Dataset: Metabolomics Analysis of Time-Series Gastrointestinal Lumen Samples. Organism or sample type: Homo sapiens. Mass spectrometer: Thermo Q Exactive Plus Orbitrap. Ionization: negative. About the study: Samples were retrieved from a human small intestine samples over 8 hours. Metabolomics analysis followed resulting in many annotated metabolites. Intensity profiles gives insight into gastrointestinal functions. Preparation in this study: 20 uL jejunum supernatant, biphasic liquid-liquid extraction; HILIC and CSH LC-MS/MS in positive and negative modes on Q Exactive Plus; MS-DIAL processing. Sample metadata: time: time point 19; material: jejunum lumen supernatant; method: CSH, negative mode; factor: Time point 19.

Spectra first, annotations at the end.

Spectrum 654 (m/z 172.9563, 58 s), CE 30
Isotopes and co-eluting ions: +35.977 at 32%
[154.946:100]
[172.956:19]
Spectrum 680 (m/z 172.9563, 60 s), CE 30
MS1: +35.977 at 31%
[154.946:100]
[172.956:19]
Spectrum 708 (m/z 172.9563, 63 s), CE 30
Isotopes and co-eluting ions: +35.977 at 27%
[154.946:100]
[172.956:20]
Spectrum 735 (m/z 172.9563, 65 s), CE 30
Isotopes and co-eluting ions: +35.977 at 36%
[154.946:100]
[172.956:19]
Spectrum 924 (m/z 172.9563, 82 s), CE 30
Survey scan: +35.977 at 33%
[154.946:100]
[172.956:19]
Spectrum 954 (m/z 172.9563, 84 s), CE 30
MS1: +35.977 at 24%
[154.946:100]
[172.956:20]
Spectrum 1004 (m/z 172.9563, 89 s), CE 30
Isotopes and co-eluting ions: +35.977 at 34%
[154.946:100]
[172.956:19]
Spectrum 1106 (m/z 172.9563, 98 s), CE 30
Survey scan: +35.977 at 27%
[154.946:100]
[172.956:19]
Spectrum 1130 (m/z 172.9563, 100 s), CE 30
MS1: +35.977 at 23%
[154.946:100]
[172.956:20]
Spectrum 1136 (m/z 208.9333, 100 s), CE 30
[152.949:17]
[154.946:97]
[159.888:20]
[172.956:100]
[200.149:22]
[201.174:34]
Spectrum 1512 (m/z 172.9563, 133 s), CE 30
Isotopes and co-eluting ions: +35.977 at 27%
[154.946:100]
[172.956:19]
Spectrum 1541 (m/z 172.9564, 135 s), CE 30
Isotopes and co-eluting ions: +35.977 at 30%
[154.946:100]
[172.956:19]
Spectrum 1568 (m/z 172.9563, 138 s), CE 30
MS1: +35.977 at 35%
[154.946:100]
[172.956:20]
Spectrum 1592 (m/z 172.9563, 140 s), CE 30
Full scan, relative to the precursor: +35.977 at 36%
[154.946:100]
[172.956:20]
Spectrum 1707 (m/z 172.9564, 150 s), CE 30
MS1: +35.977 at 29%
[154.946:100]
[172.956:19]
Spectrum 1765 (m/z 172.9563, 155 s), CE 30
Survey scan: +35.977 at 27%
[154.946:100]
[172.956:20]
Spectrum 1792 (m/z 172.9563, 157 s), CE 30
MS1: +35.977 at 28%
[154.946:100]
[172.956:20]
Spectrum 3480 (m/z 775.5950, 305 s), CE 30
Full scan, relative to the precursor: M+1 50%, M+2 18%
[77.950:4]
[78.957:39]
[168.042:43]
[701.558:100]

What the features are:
654 (172.9563): Composition C7H3Cl2O-; not identified further. Possibly formed in the source.
680 (172.9563): Composition C7H3Cl2O-; not identified further. Possibly formed in the source.
708 (172.9563): Composition C7H3Cl2O-; not identified further. Possibly formed in the source.
735 (172.9563): Composition C7H3Cl2O-; not identified further. Possibly formed in the source.
924 (172.9563): Composition C7H3Cl2O-; not identified further. Possibly formed in the source.
954 (172.9563): Composition C7H3Cl2O-; not identified further. Possibly formed in the source.
1004 (172.9563): Composition C7H3Cl2O-; not identified further. Possibly formed in the source.
1106 (172.9563): Composition C7H3Cl2O-; not identified further. Possibly formed in the source.
1130 (172.9563): Composition C7H3Cl2O-; not identified further. Possibly formed in the source.
1136 (208.9333): Composition C7H4Cl3O-; not identified further.
Fragment ions: 172.956: C7H3Cl2O-
1512 (172.9563): Composition C7H3Cl2O-; not identified further. Possibly formed in the source.
1541 (172.9564): Composition C7H3Cl2O-; not identified further. Possibly formed in the source.
1568 (172.9563): Composition C7H3Cl2O-; not identified further. Possibly formed in the source.
1592 (172.9563): Composition C7H3Cl2O-; not identified further. Possibly formed in the source.
1707 (172.9564): Composition C7H3Cl2O-; not identified further. Possibly formed in the source.
1765 (172.9563): Composition C7H3Cl2O-; not identified further. Possibly formed in the source.
1792 (172.9563): Composition C7H3Cl2O-; not identified further. Possibly formed in the source.
3480 (775.5950): Likely formula C40H81N2O6P ([M+CH3COO]-, ion C42H84N2O8P-).
Fragment ions: 701.558: C39H78N2O6P-
